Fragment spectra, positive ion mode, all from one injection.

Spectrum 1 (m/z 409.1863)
Weak [up to 25%]: 144.0791 [C10H10N+] / 146.0614 / 147.0674 / 159.0932 / 189.0737 / 205.0981
Strong [over 25%]: 188.0710 [C11H10NO2+]
Call: Composition C22H25N4O4+; not identified further. Elutes at 1.0 min.
Possible structures for C11H12N2O2 [2M+H]+ (probability): Tryptophan, NC(Cc1c[nH]c2ccccc12)C(=O)O 0.30; other 0.70

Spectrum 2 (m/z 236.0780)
Weak [up to 25%]: 107.0355 [C4H3N4+ (C5H7NO3 lost)] / 108.0189 [C4H2N3O+ (C5H8N2O2 lost)] / 119.0361 / 122.0346 [C5H4N3O+ (C4H6N2O2 lost)] / 134.0458 [C5H4N5+ (C4H6O3 lost)] / 135.0303 [C5H3N4O+ (C4H7NO2 lost)] / 137.0457 / 147.0307 / 153.0412 / 163.0260 / 165.0439 / 190.0361 [C7H4N5O2+ (C2H6O lost)] / 209.0452 / 236.0773 [precursor]
Strong [over 25%]: 162.0415 / 164.0563 [C6H6N5O+ (C3H4O2 lost)] / 180.0525 / 208.0464 [C7H6N5O3+ (C2H4 lost)]
Call: Ion C9H10N5O3+, likely [M+H]+ of C9H9N5O3; structure open. Class: Pteridines and derivatives. Elutes at 2.1 min.
Possible structures for C9H9N5O3 [M+H]+ (probability): CCOC(=O)c1cnc2[nH]c(N)nc(=O)c2n1 (in silico) 0.17; ethyl 2-amino-4-oxo-3H-pteridine-7-carboxylate, CCOC(=O)c1cnc2c(=O)[nH]c(N)nc2n1 (in silico) 0.05; other 0.78

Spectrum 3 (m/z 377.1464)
Weak [up to 25%]: 84.0822 / 120.0823 / 129.1049 / 131.0008 / 136.0702 / 172.0870 [C10H10N3+] / 175.0895 / 190.0979 / 198.0676 / 200.0800 [C11H10N3O+ (C6H11NO5 lost)] / 216.0746 / 244.0895 / 359.1331 [C17H19N4O5+ (H2O lost)]
Strong [over 25%]: 243.0880 [C12H11N4O2+ (C5H10O4 lost)] / 377.1452 [precursor]
Call: Level 3: C17H20N4O6 | [M+H]+ | Riboflavin or isomer | Cc1cc2nc3c(=O)[nH]c(=O)nc-3n(CC(O)C(O)C(O)CO)c2cc1C. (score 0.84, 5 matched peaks). Elutes at 3.3 min.

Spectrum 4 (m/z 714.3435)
Weak [up to 25%]: 129.1018 [C6H13N2O+] / 177.1009 [C10H13N2O+] / 280.1293 / 287.1303 / 317.1822 / 337.1524 / 368.1602 / 378.1989 / 554.2964
Strong [over 25%]: 120.0800 [C8H10N+] / 136.0741 [C8H10NO+] / 187.1434 [C9H19N2O2+] / 205.0962 [C11H13N2O2+] / 215.1378 [C10H19N2O3+] / 221.0899 [C11H13N2O3+] / 435.2217 / 500.2129 / 714.3419 [precursor]
Call: Ion C34H48N7O10+, likely [M+H]+ of C34H47N7O10; structure open. Elutes at 3.9 min.

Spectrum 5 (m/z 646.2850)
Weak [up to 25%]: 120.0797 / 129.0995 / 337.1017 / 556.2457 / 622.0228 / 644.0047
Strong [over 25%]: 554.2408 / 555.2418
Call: No annotation. Elutes at 5.0 min.

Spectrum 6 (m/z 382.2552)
Weak [up to 25%]: 81.0696 [C6H9+] / 91.0534 [C7H7+] / 93.0689 [C7H9+] / 105.0696 [C8H9+] / 107.0847 [C8H11+] / 121.0981 / 133.0988 [C10H13+] / 135.1131 / 144.1017 [C7H14NO2+] / 179.1375 / 213.0750 [C10H13O5+ (C11H23N lost)] / 263.0964 / 281.1025 / 307.0836
Strong [over 25%]: 95.0846 [C7H11+] / 119.0849 [C9H11+] / 161.1319 [C12H17+] / 382.2538 [precursor]
Call: Composition C21H36NO5+; not identified further. Elutes at 5.3 min.

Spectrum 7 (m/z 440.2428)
Strong [over 25%]: 93.0694 [C7H9+] / 105.0690 [C8H9+] / 107.0849 [C8H11+] / 117.0683 [C9H9+] / 119.0844 [C9H11+] / 121.1000 [C9H13+] / 122.0256 [C3H8NO2S+] / 131.0842 [C10H11+] / 133.1005 [C10H13+] / 135.1158 [C10H15+] / 145.0998 [C11H13+] / 147.1145 [C11H15+] / 157.0999 [C12H13+] / 159.1158 [C12H15+] / 163.1102 [C11H15O+] / 171.1168 [C13H15+] / 173.1310 [C13H17+] / 301.2123 [C20H29O2+ (C3H9NO3S lost)]
Call: Ion C23H38NO5S+, likely [M+H]+ of C23H37NO5S; structure open. Elutes at 5.5 min.

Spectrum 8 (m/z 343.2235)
Strong [over 25%]: 91.0533 [C7H7+] / 93.0706 [C7H9+] / 105.0688 [C8H9+] / 117.0682 [C9H9+] / 129.0676 [C10H9+] / 131.0845 [C10H11+] / 133.0999 [C10H13+] / 143.0853 [C11H11+] / 145.0993 [C11H13+ (C11H18O3 lost)] / 147.0788 [C10H11O+ (C12H20O2 lost)] / 155.0836 [C12H11+ (C10H20O3 lost)] / 157.0999 [C12H13+ (C10H18O3 lost)] / 159.0795 [C11H11O+ (C11H20O2 lost)] / 169.0985 [C13H13+ (C9H18O3 lost)] / 187.1105 [C13H15O+ (C9H16O2 lost)] / 197.0943 [C14H13O+ (C8H18O2 lost)] / 209.1305 [C16H17+ (C6H14O3 lost)] / 215.1038
Call: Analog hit: 9-hydroxy-1,4a-dimethyl-7-propan-2-yl-2,3,4,9,10,10a-hexahydrophenanthrene-1-carboxylic acid | CC(C)c1ccc2c(c1)C(O)CC1C(C)(C(=O)O)CCCC21C | [M+H]+ | delta +26.0157 | +C2H2. Ion C22H31O3+, neutral C22H30O3. Treat the relationship as a lead only. Elutes at 5.6 min.

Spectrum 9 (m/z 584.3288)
Weak [up to 25%]: 86.0965 / 104.1060 [C5H14NO+] / 124.9989 / 185.0760 / 258.1057 / 383.2520 / 548.3096 / 558.0064 / 567.3218 / 568.3216 / 584.3282 [precursor]
Strong [over 25%]: 184.0714 [C5H15NO4P+] / 566.3201 [C30H49NO7P+ (H2O lost)]
Call: Ion C30H51NO8P+, likely [M+H]+ of C30H50NO8P; structure open. Elutes at 5.8 min.

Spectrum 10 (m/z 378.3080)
Weak [up to 25%]: 95.0601 [C5H7N2+] / 117.0706 [C9H9+] / 119.0848 / 122.0747 / 131.0830 / 135.0948 / 143.0847 [C11H11+] / 149.0129 / 157.1025 / 171.1160 / 240.2657 [C16H34N+ (C6H6N2O2 lost)] / 306.2975 / 333.3034 / 335.3226
Strong [over 25%]: 305.2927 [C20H37N2+ (C2H3NO2 lost)] / 332.3032 [C21H38N3+ (CH2O2 lost)] / 334.3183 [C21H40N3+ (CO2 lost)] / 378.3065 [precursor]
Call: Ion C22H40N3O2+, likely [M+H]+ of C22H39N3O2; structure open. Class: Carboxylic acids and derivatives. Elutes at 6.1 min.
Possible structures for C22H39N3O2 [M+H]+ (probability): CCCCCCCCCCCCCCCC1NC(C(=O)O)Cc2[nH]cnc21 (in silico) 0.19; other 0.81

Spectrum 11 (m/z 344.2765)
Weak [up to 25%]: 105.0688 [C8H9+] / 107.0832 [C8H11+] / 119.0882 / 129.0676 [C10H9+] / 131.0858 [C10H11+] / 143.0825 / 144.0944 / 145.0983 / 155.0844 [C12H11+ (C7H27NO4 lost)] / 159.1145 [C12H15+ (C7H23NO4 lost)] / 169.1033 / 183.1721 [C12H23O+ (C7H15NO3 lost)] / 187.1465 [C14H19+ (C5H19NO4 lost)] / 195.1163 / 215.1063 / 285.2010
Strong [over 25%]: 85.0279 [C4H5O2+] / 344.2773 [precursor]
Call: Composition C19H38NO4+; not identified further. Elutes at 6.1 min.

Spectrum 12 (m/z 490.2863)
Weak [up to 25%]: 86.0968 [C5H12N+] / 104.1052 [C5H14NO+] / 105.1090 / 146.9806 [C2H5NaO4P+] / 162.9454 / 184.0705 / 198.9635 / 212.0522 / 240.0944 / 285.2411 [C17H33O3+] / 286.2426 / 387.1861 [C17H33NaO6P+ (C5H13NO lost)] / 432.2159 / 433.2191 / 450.2923 / 487.2746 / 490.2865 [precursor]
Strong [over 25%]: 431.2126 [C19H37NaO7P+ (C3H9N lost)]
Call: Tentative: LPC 14:0 (C22H46NO7P, [M+Na]+). Branching and the place of the chain on the backbone are not determined. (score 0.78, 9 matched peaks). Elutes at 6.4 min.

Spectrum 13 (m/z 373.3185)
Weak [up to 25%]: 72.0812 / 81.0707 [C6H9+] / 91.0540 [C7H7+] / 105.0686 [C8H9+] / 107.0856 [C8H11+] / 117.0701 [C9H9+] / 119.0843 [C9H11+] / 130.0732 / 131.0838 [C10H11+] / 133.1031 / 135.1159 [C10H15+] / 145.0973 / 147.1155 [C11H15+] / 159.1144 [C12H15+] / 173.1309 [C13H17+] / 357.2929 / 373.3170 [precursor]
Strong [over 25%]: 356.2924 [C24H38NO+ (NH3 lost)]
Call: Level 3: C24H40N2O | [M+H]+ | FA 20:5 amide of putrescine or isomer. The chain is known only by its carbons and double bonds. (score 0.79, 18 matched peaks). Elutes at 6.5 min.

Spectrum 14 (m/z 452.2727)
Weak [up to 25%]: 83.0859 / 86.0970 [C5H12N+] / 98.9818 [H4O4P+] / 104.1059 [C5H14NO+] / 109.0989 / 121.0992 [C9H13+] / 124.9981 [C2H6O4P+] / 135.1143 [C10H15+] / 155.0075 / 163.1454 / 166.0644 / 173.0198 / 237.2186 / 280.2594 [C18H34NO+ (C3H9O6P lost)] / 312.2610 / 313.2599
Strong [over 25%]: 184.0708 [C5H15NO4P+] / 311.2551 [C19H35O3+ (C2H8NO4P lost)]
Call: Composition C21H43NO7P+; not identified further. Elutes at 6.6 min.

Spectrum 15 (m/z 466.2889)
Weak [up to 25%]: 95.0832 [C7H11+] / 97.1020 [C7H13+] / 104.1059 [C5H14NO+] / 107.0849 / 124.9989 / 135.1144 / 142.0256 [C2H9NO4P+] / 149.1290 / 155.0108 / 173.0198 [C3H10O6P+] / 184.0728 / 233.2237 [C17H29+] / 234.2252 / 251.2360 [C17H31O+] / 295.2811 / 326.2746
Strong [over 25%]: 294.2759 [C19H36NO+ (C3H9O6P lost)] / 325.2717 [C20H37O3+ (C2H8NO4P lost)]
Call: Composition C22H45NO7P+; not identified further. Class: Glycerophospholipids. Elutes at 6.9 min.

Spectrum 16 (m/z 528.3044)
Weak [up to 25%]: 95.0843 [C7H11+] / 98.9838 [H4O4P+] / 105.0698 [C8H9+] / 107.0861 [C8H11+] / 119.0849 [C9H11+] / 121.0996 [C9H13+] / 131.0859 [C10H11+] / 133.0999 [C10H13+] / 145.0994 [C11H13+] / 159.1155 [C12H15+] / 173.0202 [C3H10O6P+] / 173.1329 [C13H17+] / 216.0607 [C5H15NO6P+] / 356.2920 [C24H38NO+ (C3H9O6P lost)] / 357.2942 / 469.2592
Strong [over 25%]: 387.2863 [C25H39O3+ (C2H8NO4P lost)] / 388.2903
Call: [M+H]+ of LPE 22:5, C27H46NO7P (rule-based lipid annotation). The chain is known only by its carbons and double bonds. Elutes at 6.9 min.

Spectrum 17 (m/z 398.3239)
Weak [up to 25%]: 84.0788 [C5H10N+] / 86.0314 / 111.1161 [C8H15+] / 117.0696 [C9H9+] / 135.1165 [C10H15+] / 143.0822 / 144.1003 [C7H14NO2+] / 210.9641 / 237.2219 [C16H29O+ (C7H15NO3 lost)] / 241.1404 [C13H21O4+ (C10H23N lost)] / 296.2889 / 339.1607 / 339.2505 [C20H35O4+ (C3H9N lost)] / 357.1705 / 358.1732 / 379.3039
Strong [over 25%]: 85.0284 [C4H5O2+] / 398.3246 [precursor]
Call: [M+H]+ of CAR 16:1, C23H43NO4 (rule-based lipid annotation). The chain is known only by its carbons and double bonds. Elutes at 7.0 min.

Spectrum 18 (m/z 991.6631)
Weak [up to 25%]: 104.1058 [C5H14NO+] / 184.0714 [C5H15NO4P+] / 478.3241 / 479.3276 / 498.3417 / 510.3501 / 518.3151 / 599.4332 / 991.6620 [precursor]
Strong [over 25%]: 496.3349 / 497.3382
Call: Composition C48H101N2O14P2+; not identified further. Elutes at 7.0 min.

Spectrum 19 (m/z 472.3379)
Weak [up to 25%]: 81.0697 [C6H9+] / 85.0276 [C4H5O2+] / 91.0542 [C7H7+] / 93.0696 [C7H9+] / 95.0859 [C7H11+] / 105.0687 [C8H9+] / 107.0859 [C8H11+] / 119.0827 / 121.1005 [C9H13+] / 131.0833 [C10H11+] / 133.1002 [C10H13+] / 144.1019 [C7H14NO2+] / 145.1022 [C11H13+] / 147.1129 / 154.9447 / 173.1302 [C13H17+] / 365.1772
Strong [over 25%]: 472.3371 [precursor]
Call: Composition C29H46NO4+; not identified further. Elutes at 7.1 min.

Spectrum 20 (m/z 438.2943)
Weak [up to 25%]: 98.9835 [H4O4P+] / 142.0273 / 155.0087 [C3H8O5P+] / 267.2851 / 268.2891 / 284.2930 [C18H38NO+ (C3H7O5P lost)] / 285.2964 / 364.2574 [C18H39NO4P+ (C3H6O2 lost)] / 365.2602 / 420.2859 [C21H43NO5P+ (H2O lost)] / 438.2942 [precursor]
Strong [over 25%]: 266.2820 [C18H36N+ (C3H9O6P lost)]
Call: Tentative: LPE O-16:1 (C21H44NO6P, [M+H]+). Double-bond position and branching are not determined. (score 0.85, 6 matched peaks). Elutes at 7.2 min.

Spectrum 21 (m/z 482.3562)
Weak [up to 25%]: 86.0963 [C5H12N+] / 98.9841 [H4O4P+] / 105.1084 / 140.0664 / 155.0077 / 166.0617 [C5H13NO3P+] / 173.0207 / 181.0236 / 185.0739 / 240.0985 / 308.2908 / 340.2913
Strong [over 25%]: 104.1063 [C5H14NO+] / 124.9976 [C2H6O4P+] / 184.0715 [C5H15NO4P+] / 339.2864 / 480.3392 / 482.3560 [precursor]
Call: Level 3: C24H52NO6P | [M+H]+ | LPC O-16:0 or isomer. The spectrum gives chain length, not branching or attachment site. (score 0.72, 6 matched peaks). Elutes at 7.2 min.

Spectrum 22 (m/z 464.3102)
Weak [up to 25%]: 84.0803 / 95.0849 / 98.9841 / 109.1007 / 142.0253 / 155.0089 [C3H8O5P+] / 293.3006 / 294.3062 / 311.3114 / 390.2745 [C20H41NO4P+ (C3H6O2 lost)] / 391.2780 / 445.2907 / 446.2997 [C23H45NO5P+ (H2O lost)] / 447.3018 / 464.3102 [precursor]
Strong [over 25%]: 292.2977 [C20H38N+ (C3H9O6P lost)] / 310.3080 [C20H40NO+ (C3H7O5P lost)]
Call: Ion C23H47NO6P+, likely [M+H]+ of C23H46NO6P; structure open. Elutes at 7.3 min.
Possible structures for C23H46NO6P [M+H]+ (probability): CCCCCC=CCC=CCCCCCCCCNCCOP(=O)(O)OCC(O)CO (in silico) 0.14; other 0.86

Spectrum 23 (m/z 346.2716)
Weak [up to 25%]: 81.0692 [C6H9+] / 129.0698 [C10H9+]
Strong [over 25%]: 79.0536 [C6H7+] / 91.0534 [C7H7+] / 93.0700 [C7H9+] / 95.0842 [C7H11+] / 105.0688 [C8H9+] / 107.0850 [C8H11+] / 117.0701 [C9H9+] / 119.0843 [C9H11+] / 121.1007 [C9H13+] / 131.0842 [C10H11+] / 133.1012 [C10H13+] / 145.0993 [C11H13+] / 147.1155 [C11H15+ (C11H21NO2 lost)] / 159.1165 [C12H15+ (C10H21NO2 lost)] / 187.1450 [C14H19+ (C8H17NO2 lost)] / 344.2560
Call: Composition C22H36NO2+; not identified further. Elutes at 7.4 min.

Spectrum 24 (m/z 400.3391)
Weak [up to 25%]: 60.0826 / 85.1002 / 86.0304 / 95.0853 / 109.0997 / 129.0781 / 144.1005 [C7H14NO2+] / 145.1054 / 162.1123 / 239.2326 / 240.2416 / 257.2440 / 283.2584 [C18H35O2+ (C5H11NO2 lost)] / 341.2680 [C20H37O4+ (C3H9N lost)] / 342.2715
Strong [over 25%]: 85.0282 [C4H5O2+] / 400.3400 [precursor]
Call: Composition C23H46NO4+; not identified further. Elutes at 7.4 min.

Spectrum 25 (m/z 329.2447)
Weak [up to 25%]: 93.0695 [C7H9+]
Strong [over 25%]: 91.0555 [C7H7+] / 105.0702 [C8H9+] / 107.0845 [C8H11+] / 117.0690 [C9H9+] / 119.0838 [C9H11+] / 121.1004 [C9H13+] / 131.0834 [C10H11+ (C12H22O2 lost)] / 133.1002 [C10H13+ (C12H20O2 lost)] / 145.0990 [C11H13+ (C11H20O2 lost)] / 147.1163 [C11H15+ (C11H18O2 lost)] / 159.1165 [C12H15+ (C10H18O2 lost)] / 161.1319 [C12H17+ (C10H16O2 lost)] / 171.1157 [C13H15+ (C9H18O2 lost)] / 173.1303 [C13H17+ (C9H16O2 lost)] / 187.1449 / 201.1614 [C15H21+ (C7H12O2 lost)] / 329.2436 [precursor]
Call: [M+H]+ of C22H32O2. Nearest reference: FA 22:6; the fit is partial. The chain is known only by its carbons and double bonds. Elutes at 7.4 min.

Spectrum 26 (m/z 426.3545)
Weak [up to 25%]: 86.0323 / 97.1019 [C7H13+] / 109.0998 / 121.0998 [C9H13+] / 135.1159 [C10H15+] / 144.1013 [C7H14NO2+] / 157.0497 / 247.2400 [C18H31+ (C7H17NO4 lost)] / 265.2500 [C18H33O+ (C7H15NO3 lost)] / 283.1890 [C16H27O4+ (C9H21N lost)] / 297.2050 / 311.2216 [C18H31O4+ (C7H17N lost)] / 335.1859 / 353.1994 / 367.2822 [C22H39O4+ (C3H9N lost)] / 368.2849
Strong [over 25%]: 85.0283 [C4H5O2+] / 426.3546 [precursor]
Call: Fragments are those of a acylcarnitine. Mass fits CAR 18:1, C25H47NO4, as [M+H]+. The chain is known only by its carbons and double bonds. Elutes at 7.5 min.

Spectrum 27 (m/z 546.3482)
Weak [up to 25%]: 86.0969 / 146.9804 [C2H5NaO4P+] / 247.2027 / 341.1727 / 341.3019 [C21H41O3+] / 342.3065 / 489.2837 / 506.3549 / 507.3573 / 513.8029 / 514.3061 / 543.3355 / 543.8417 / 546.3495
Strong [over 25%]: 104.1061 [C5H14NO+] / 184.0722 / 487.2751 [C23H45NaO7P+ (C3H9N lost)] / 488.2799
Call: [M+Na]+ of C26H54NO7P. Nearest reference: LPC 18:0; the fit is partial. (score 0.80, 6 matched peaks). Elutes at 7.7 min.

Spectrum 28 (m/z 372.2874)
Strong [over 25%]: 79.0547 [C6H7+] / 91.0542 [C7H7+] / 93.0693 [C7H9+] / 95.0846 [C7H11+] / 105.0699 [C8H9+] / 107.0846 [C8H11+] / 117.0687 [C9H9+] / 119.0852 [C9H11+] / 129.0678 [C10H9+] / 131.0848 [C10H11+] / 133.1001 [C10H13+] / 141.0673 [C11H9+] / 143.0837 [C11H11+] / 145.0990 [C11H13+] / 157.1008 [C12H13+] / 159.1150 [C12H15+] / 171.1170 [C13H15+] / 185.1315 [C14H17+ (C10H21NO2 lost)]
Call: Composition C24H38NO2+; not identified further. Elutes at 7.7 min.

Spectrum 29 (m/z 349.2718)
Weak [up to 25%]: 93.0692 [C7H9+] / 95.0852 [C7H11+] / 105.0699 [C8H9+] / 109.0645 [C7H9O+] / 121.1010 [C9H13+] / 133.0998 [C10H13+] / 135.0791 [C9H11O+] / 137.0964 [C9H13O+] / 149.0971 [C10H13O+] / 151.1108 [C10H15O+ (C12H22O2 lost)] / 161.1319 [C12H17+ (C10H20O3 lost)] / 180.1454 / 294.2105 / 331.2625 [C22H35O2+ (H2O lost)]
Strong [over 25%]: 123.0794 [C8H11O+] / 179.1415 [C12H19O+ (C10H18O2 lost)] / 293.2084 [C18H29O3+ (C4H8 lost)] / 349.2715 [precursor]
Call: Composition C22H37O3+; not identified further. Elutes at 7.7 min.

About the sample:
Source given for the study: food metagenome
Acquired on: maXis
Study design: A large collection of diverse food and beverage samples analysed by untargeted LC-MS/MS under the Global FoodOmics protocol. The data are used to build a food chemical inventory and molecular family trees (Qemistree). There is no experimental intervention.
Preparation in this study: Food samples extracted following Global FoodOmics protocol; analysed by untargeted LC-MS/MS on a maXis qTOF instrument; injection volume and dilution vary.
Material: xxs trout (head 16)
Title: GFOP - subsets - Qemistree
Tags: food, global foodomics
